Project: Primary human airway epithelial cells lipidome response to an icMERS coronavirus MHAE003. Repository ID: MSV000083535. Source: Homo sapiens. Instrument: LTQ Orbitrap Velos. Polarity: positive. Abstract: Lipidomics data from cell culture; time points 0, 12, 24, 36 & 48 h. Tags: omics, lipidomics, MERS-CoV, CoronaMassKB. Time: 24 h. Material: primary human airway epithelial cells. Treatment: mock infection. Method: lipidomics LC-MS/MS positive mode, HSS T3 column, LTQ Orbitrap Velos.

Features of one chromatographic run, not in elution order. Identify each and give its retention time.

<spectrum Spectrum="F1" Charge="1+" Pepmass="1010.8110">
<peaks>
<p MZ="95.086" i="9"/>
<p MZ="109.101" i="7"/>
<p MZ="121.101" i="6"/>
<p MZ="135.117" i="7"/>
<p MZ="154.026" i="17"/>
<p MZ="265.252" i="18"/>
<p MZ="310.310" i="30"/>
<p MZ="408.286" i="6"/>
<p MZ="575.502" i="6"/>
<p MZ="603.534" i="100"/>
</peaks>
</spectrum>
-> Main product ions: 603.534 C39H71O4+, 310.310 C20H40NO+. C59H113NO9P+; most likely C59H112NO9P as [M+H]+. No structure assigned. Class: Glycerophospholipids. Estimated probability 0.91. Retention time: 66.8 min.
Candidates for C59H112NO9P [M+H]+, with the chance of each: CCCCCCCCC=CCCCCCCCC(=O)OCC(COP(=O)(O)OCCNC(=O)CCCCCCCCCCCCCCCCC)OC(=O)CCCCCCCC=CCCCCCCCC (0.44); not listed (0.56)

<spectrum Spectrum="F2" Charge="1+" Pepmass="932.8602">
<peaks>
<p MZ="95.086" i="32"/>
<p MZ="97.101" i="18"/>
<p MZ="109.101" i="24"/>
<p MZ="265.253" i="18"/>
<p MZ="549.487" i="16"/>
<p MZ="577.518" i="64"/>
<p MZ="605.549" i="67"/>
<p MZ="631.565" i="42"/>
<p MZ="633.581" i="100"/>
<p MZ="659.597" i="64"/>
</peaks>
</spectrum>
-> Peaks explained: 633.581 C41H77O4+, 605.549 C39H73O4+, 577.518 C37H69O4+. [M+NH4]+ of TG 56:2, C59H110O6 (rule-based lipid annotation). Retention time: 72.6 min.

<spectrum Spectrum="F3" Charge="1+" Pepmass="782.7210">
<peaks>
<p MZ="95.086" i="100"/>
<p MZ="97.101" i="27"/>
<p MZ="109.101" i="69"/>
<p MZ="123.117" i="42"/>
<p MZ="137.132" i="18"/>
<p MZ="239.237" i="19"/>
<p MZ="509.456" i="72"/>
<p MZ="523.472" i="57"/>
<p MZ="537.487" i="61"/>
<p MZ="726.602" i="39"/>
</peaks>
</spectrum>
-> Level 3: TG 45:0 | C48H92O6 | [M+NH4]+. Retention time: 70.2 min.

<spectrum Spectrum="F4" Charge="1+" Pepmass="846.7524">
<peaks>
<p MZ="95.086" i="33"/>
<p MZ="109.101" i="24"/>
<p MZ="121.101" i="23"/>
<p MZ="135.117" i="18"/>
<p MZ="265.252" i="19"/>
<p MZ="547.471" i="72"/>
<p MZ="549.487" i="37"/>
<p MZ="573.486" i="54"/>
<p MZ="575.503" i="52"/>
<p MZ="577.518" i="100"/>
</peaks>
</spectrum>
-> [M+NH4]+ of TG 50:3, C53H96O6 (rule-based lipid annotation). Sum composition; the individual chains are not resolved. Retention time: 70.4 min.

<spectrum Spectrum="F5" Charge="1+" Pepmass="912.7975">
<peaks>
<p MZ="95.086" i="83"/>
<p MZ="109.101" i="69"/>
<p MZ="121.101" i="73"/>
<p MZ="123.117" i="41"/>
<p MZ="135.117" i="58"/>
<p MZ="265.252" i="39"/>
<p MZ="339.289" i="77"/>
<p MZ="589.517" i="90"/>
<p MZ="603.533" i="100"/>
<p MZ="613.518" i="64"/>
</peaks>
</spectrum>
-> Level 3: TG 55:5 | C58H102O6 | [M+NH4]+. Sum composition; the individual chains are not resolved. Retention time: 71.0 min.

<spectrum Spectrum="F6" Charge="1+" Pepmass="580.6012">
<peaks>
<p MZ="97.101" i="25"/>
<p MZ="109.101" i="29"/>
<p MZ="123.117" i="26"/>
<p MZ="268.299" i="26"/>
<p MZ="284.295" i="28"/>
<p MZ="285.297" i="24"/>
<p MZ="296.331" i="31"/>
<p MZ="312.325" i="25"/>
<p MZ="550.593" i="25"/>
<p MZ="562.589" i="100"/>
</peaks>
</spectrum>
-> Assigned ions: 562.589 C38H76NO+, 296.331 C20H42N+, 284.295 C18H38NO+, 268.299 C18H38N+, 123.117 C9H15+, 109.101 C8H13+. C38H78NO2+; most likely C38H77NO2 as [M+H]+. No structure assigned. Estimated probability 0.84. Retention time: 64.8 min.
Candidates for C38H77NO2 [M+H]+, with the chance of each: CCCCCCCCCCCCCC=CC(O)C(CO)NCCCCCCCCCCCCCCCCCCCC (in silico) (0.09); CCCCCCCCCCCCCCCCCCNC(CO)C(=O)CCCCCCCCCCCCCCCCC (in silico) (0.04); not listed (0.87)

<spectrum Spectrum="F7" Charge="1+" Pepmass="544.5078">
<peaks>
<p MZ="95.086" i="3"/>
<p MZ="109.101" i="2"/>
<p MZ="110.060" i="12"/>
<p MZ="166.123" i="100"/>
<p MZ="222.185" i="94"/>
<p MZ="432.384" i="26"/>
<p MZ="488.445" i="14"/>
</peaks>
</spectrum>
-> C36H66NO2+; most likely C36H65NO2 as [M+H]+. No structure assigned. Class: Benzene and substituted derivatives. Estimated probability 0.99. Retention time: 63.0 min.
Candidates for C36H65NO2 [M+H]+, with the chance of each: CCCCCCCCCCCCCCCCCCCCCC(=O)Nc1cc(C(C)(C)C)cc(C(C)(C)C)c1O (in silico) (0.15); CCCCCCCCCCCCCCCCCCCCCC(=O)Nc1cc(C(C)(C)C)c(O)c(C(C)(C)C)c1 (in silico) (0.06); not listed (0.79)

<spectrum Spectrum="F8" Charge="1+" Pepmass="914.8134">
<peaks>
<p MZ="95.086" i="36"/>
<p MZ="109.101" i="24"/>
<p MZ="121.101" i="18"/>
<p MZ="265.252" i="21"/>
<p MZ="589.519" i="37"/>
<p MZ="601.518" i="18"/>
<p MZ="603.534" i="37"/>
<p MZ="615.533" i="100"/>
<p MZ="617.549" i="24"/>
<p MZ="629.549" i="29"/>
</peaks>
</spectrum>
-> Lipid: TG 55:4 (C58H104O6, [M+NH4]+). Retention time: 71.3 min.

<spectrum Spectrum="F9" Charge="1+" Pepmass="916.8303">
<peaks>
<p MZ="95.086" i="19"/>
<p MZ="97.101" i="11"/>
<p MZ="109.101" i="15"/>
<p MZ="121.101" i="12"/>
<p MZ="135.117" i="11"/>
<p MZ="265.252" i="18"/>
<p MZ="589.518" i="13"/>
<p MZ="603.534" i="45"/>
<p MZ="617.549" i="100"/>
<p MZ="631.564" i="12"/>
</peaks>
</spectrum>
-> Level 3: TG 55:3 | C58H106O6 | [M+NH4]+. Retention time: 71.8 min.

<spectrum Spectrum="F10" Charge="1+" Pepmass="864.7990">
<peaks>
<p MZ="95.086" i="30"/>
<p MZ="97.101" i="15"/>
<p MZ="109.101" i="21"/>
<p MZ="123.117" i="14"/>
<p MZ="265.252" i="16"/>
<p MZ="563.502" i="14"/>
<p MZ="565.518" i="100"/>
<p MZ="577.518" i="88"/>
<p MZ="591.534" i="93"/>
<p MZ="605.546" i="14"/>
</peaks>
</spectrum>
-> Peaks explained: 591.534 C38H71O4+, 577.518 C37H69O4+, 565.518 C36H69O4+, 265.252 C18H33O+, 109.101 C8H13+, 95.086 C7H11+. [M+NH4]+ of TG 51:1, C54H102O6 (rule-based lipid annotation). Retention time: 71.7 min.

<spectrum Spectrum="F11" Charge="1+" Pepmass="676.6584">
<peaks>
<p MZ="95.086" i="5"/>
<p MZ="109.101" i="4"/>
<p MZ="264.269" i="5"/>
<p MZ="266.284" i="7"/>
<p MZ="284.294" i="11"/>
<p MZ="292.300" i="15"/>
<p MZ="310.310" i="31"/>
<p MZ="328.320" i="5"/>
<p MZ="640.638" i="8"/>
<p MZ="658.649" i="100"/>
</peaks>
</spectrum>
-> Assigned ions: 658.649 C44H84NO2+, 310.310 C20H40NO+, 292.300 C20H38N+. C44H86NO3+; most likely C44H85NO3 as [M+H]+. No structure assigned. Class: Sphingolipids. Estimated probability 0.98. Retention time: 65.3 min.

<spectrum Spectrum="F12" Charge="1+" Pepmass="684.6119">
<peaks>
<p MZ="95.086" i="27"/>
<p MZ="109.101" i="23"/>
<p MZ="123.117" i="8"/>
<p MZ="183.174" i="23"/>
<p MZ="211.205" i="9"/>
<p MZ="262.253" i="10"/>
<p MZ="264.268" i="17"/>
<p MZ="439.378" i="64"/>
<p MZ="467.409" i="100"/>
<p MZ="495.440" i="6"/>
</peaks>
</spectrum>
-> Main product ions: 467.409 C29H55O4+, 439.378 C27H51O4+, 183.174 C12H23O+, 95.086 C7H11+. [M+NH4]+ of TG 38:0, C41H78O6 (rule-based lipid annotation). Retention time: 66.3 min.

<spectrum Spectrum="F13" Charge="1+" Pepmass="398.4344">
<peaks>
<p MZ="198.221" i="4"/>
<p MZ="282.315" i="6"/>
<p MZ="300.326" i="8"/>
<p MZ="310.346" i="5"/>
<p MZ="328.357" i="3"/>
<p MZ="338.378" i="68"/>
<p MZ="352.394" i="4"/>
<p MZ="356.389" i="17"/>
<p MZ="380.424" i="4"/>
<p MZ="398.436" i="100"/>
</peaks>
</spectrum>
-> Peaks explained: 356.389 C23H50NO+, 338.378 C23H48N+. C26H56NO+; most likely C26H55NO as [M+H]+. No structure assigned. Estimated probability 0.73. Retention time: 66.4 min.
Candidates for C26H55NO [M+H]+, with the chance of each: N,N-dibutyloctadecan-1-amine oxide, CCCCCCCCCCCCCCCCCC[N+]([O-])(CCCC)CCCC (0.06); N,N-di(propan-2-yl)icosan-1-amine oxide, CCCCCCCCCCCCCCCCCCCC[N+]([O-])(C(C)C)C(C)C (0.04); not listed (0.90)

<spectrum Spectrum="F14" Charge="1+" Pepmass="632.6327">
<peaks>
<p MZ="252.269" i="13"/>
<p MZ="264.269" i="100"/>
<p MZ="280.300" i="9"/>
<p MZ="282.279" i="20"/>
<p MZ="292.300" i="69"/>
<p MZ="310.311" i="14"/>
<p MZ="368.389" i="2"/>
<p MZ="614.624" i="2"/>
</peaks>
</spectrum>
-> ceramide; Cer 42:1;O2; C42H83NO3; [M+H-H2O]+. Retention time: 65.9 min.

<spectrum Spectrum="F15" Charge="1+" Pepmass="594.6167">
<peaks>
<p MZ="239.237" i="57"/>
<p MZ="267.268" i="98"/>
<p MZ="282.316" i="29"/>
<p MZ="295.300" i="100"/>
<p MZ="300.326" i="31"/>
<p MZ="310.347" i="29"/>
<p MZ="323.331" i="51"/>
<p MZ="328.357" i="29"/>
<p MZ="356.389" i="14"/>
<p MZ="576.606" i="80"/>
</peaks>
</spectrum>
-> C39H80NO2+; most likely C39H79NO2 as [M+H]+. No structure assigned. Estimated probability 0.89. Retention time: 66.6 min.

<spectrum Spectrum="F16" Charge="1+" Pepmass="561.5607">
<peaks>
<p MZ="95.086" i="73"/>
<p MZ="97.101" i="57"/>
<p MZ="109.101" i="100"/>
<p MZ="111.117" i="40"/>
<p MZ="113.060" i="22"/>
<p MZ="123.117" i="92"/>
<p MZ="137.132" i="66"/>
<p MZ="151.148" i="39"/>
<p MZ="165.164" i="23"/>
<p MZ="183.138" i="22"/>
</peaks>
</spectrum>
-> Best ion formula, uncertain: C38H73O2+. Estimated probability 0.78. Retention time: 63.6 min.

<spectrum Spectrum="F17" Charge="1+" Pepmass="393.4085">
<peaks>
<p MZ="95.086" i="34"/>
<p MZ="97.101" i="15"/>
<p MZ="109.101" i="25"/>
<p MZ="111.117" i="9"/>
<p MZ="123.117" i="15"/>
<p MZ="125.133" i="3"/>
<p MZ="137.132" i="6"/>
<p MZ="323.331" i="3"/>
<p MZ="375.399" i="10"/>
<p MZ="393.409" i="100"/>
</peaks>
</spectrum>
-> C27H53O+; most likely C27H52O as [M+H]+. No structure assigned. Estimated probability 0.86. Retention time: 65.4 min.
Candidates for C27H52O [M+H]+, with the chance of each: heptacos-18-en-2-one, CCCCCCCCC=CCCCCCCCCCCCCCCCC(C)=O (0.09); CCCCCCCCC=CCCCCCCCCCCCC(=O)CCCCC (in silico) (0.04); heptacos-18-en-10-one, CCCCCCCCC=CCCCCCCCC(=O)CCCCCCCCC (0.03); CCCCCCCCC=CCCCCCCCCCCCCCC(=O)CCC (in silico) (0.03); not listed (0.81)

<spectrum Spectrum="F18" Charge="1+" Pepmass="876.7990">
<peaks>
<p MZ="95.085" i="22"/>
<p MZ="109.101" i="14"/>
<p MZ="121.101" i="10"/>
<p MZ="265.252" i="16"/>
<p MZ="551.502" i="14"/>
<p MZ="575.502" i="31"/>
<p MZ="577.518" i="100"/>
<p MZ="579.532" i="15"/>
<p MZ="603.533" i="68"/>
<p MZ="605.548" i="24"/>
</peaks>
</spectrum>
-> [M+NH4]+ of TG 52:2, C55H102O6 (rule-based lipid annotation). Only the total of carbons and double bonds is known. Retention time: 71.7 min.

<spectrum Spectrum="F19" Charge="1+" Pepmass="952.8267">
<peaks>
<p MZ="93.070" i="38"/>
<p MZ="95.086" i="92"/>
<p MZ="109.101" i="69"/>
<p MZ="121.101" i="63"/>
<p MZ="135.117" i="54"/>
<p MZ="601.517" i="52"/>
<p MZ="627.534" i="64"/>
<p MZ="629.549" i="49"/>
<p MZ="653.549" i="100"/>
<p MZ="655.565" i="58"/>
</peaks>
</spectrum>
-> Fragment formulas: 653.549 C43H73O4+, 95.086 C7H11+. triacylglycerol; TG 58:6; C61H106O6; [M+NH4]+. Sum composition; the individual chains are not resolved. Retention time: 71.2 min.

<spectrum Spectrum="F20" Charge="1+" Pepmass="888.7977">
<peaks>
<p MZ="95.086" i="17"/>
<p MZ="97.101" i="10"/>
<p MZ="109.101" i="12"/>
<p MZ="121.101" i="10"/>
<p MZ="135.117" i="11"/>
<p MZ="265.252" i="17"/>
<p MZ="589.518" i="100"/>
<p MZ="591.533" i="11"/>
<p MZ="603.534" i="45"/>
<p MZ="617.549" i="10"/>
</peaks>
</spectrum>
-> Fragment formulas: 603.534 C39H71O4+, 589.518 C38H69O4+, 265.252 C18H33O+, 95.086 C7H11+. Lipid: TG 53:3 (C56H102O6, [M+NH4]+). Retention time: 71.1 min.

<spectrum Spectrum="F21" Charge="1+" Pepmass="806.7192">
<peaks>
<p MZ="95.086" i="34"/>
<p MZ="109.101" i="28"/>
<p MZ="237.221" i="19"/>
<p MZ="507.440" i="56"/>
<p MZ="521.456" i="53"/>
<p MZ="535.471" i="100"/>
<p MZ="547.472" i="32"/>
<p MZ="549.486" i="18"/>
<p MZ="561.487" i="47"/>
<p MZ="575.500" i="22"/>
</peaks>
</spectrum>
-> Level 3: TG 47:2 | C50H92O6 | [M+NH4]+. Sum composition; the individual chains are not resolved. Retention time: 69.4 min.

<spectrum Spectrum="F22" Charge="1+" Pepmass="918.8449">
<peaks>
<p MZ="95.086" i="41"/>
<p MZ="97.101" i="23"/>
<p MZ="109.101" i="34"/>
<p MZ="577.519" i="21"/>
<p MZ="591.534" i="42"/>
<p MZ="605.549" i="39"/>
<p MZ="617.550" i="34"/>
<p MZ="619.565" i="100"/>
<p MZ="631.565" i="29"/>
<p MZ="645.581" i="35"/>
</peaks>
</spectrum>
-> Assigned ions: 619.565 C40H75O4+, 605.549 C39H73O4+, 591.534 C38H71O4+, 95.086 C7H11+. [M+NH4]+ of TG 55:2, C58H108O6 (rule-based lipid annotation). Retention time: 72.4 min.

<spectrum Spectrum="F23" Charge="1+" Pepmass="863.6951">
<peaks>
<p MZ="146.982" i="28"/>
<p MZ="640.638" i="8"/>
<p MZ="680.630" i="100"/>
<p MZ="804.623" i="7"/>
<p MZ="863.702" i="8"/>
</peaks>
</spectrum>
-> C49H97N2NaO6P+; most likely C49H97N2O6P as [M+Na]+. No structure assigned. Class: Sphingolipids. Estimated probability 0.96. Retention time: 63.9 min.

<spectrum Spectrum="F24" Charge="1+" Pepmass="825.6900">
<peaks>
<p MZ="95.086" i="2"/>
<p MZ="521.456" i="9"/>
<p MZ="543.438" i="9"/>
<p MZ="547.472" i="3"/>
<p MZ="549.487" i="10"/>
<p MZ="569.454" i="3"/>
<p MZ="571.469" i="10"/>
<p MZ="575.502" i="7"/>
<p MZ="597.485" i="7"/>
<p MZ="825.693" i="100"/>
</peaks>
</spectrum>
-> C51H94NaO6+; most likely C51H94O6 as [M+Na]+. No structure assigned. Class: Glycerolipids. Estimated probability 0.99. Retention time: 69.9 min.

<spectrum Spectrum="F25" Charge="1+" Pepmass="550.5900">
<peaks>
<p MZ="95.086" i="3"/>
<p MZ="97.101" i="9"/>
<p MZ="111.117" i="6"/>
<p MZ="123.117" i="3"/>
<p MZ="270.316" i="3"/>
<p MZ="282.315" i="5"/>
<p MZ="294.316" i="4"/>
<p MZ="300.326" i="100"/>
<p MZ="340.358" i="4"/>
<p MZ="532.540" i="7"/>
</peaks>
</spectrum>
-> Main product ions: 300.326 C19H42NO+, 282.315 C19H40N+, 111.117 C8H15+, 97.101 C7H13+. Ion formula C37H76NO+; adduct and structure open. Estimated probability 0.97. Retention time: 65.5 min.

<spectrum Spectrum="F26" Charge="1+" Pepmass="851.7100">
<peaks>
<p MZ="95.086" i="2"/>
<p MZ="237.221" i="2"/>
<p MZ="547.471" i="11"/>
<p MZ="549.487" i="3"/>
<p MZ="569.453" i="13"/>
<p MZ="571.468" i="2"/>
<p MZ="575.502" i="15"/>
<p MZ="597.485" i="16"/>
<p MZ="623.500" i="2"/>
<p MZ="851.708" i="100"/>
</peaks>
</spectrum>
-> C53H96NaO6+; most likely C53H96O6 as [M+Na]+. No structure assigned. Estimated probability 0.96. Retention time: 70.0 min.

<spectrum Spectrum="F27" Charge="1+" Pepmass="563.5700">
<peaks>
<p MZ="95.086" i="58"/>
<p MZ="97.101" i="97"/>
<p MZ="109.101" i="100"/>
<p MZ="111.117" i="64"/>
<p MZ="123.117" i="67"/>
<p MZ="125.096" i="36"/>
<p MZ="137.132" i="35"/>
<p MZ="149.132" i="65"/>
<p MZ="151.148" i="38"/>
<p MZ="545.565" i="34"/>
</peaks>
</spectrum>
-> Assigned ions: 109.101 C8H13+, 97.101 C7H13+. C38H75O2+; most likely C38H74O2 as [M+H]+. No structure assigned. Estimated probability 0.95. Retention time: 64.5 min.

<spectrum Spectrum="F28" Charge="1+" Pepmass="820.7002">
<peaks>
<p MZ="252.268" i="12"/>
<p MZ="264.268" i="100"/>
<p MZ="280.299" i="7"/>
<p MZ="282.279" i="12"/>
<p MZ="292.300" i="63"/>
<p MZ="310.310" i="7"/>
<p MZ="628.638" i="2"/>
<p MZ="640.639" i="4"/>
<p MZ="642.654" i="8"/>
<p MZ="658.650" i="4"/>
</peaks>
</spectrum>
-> C50H94NO7+; most likely C50H95NO8 as [M+H-H2O]+. No structure assigned. Class: Sphingolipids. Estimated probability 0.97. Retention time: 63.9 min.

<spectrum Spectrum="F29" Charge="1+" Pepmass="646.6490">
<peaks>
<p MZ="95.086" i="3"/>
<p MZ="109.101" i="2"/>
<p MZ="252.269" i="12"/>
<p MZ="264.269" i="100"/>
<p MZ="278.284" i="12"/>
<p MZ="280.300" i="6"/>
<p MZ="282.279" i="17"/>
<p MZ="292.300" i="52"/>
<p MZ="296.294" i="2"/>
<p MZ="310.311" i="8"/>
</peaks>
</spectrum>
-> [M+H-H2O]+ of Cer 43:1;O2, C43H85NO3 (rule-based lipid annotation). Sum composition; the individual chains are not resolved. Retention time: 66.7 min.

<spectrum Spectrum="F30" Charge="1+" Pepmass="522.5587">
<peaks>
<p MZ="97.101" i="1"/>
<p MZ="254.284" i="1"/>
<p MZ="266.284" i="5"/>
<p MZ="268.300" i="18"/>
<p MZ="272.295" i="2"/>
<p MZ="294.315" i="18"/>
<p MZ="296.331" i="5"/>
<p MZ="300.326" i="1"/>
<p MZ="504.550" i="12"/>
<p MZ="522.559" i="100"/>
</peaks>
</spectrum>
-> C35H72NO+; most likely C35H71NO as [M+H]+. No structure assigned. Estimated probability 0.73. Retention time: 65.2 min.

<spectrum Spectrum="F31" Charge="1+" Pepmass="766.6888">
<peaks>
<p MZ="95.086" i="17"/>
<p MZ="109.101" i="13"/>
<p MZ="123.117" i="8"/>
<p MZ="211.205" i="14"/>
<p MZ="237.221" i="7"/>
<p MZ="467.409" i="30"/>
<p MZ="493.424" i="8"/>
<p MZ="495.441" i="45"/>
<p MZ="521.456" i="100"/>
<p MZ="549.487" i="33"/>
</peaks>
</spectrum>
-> Lipid: TG 44:1 (C47H88O6, [M+NH4]+). Only the total of carbons and double bonds is known. Retention time: 68.7 min.

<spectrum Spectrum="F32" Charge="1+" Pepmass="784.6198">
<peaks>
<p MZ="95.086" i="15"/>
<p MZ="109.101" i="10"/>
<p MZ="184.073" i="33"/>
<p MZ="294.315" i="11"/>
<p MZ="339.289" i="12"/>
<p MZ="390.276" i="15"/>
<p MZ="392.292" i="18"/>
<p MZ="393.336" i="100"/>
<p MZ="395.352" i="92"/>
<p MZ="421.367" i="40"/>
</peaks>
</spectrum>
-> Peaks explained: 421.367 C27H49O3+, 395.352 C25H47O3+, 393.336 C25H45O3+. Ion formula C45H87NO7P+; adduct and structure open. Class: Glycerophospholipids. Estimated probability 1.00. Retention time: 63.9 min.

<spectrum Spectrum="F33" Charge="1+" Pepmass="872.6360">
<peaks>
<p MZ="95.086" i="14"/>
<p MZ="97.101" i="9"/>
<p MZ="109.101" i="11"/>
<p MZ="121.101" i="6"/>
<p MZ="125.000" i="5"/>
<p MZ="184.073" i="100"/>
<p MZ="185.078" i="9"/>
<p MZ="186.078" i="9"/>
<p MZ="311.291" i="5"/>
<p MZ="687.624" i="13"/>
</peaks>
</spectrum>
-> C48H91NO10P+; most likely C48H90NO10P as [M+H]+. No structure assigned. Class: Glycerophospholipids. Estimated probability 0.96. Retention time: 63.5 min.
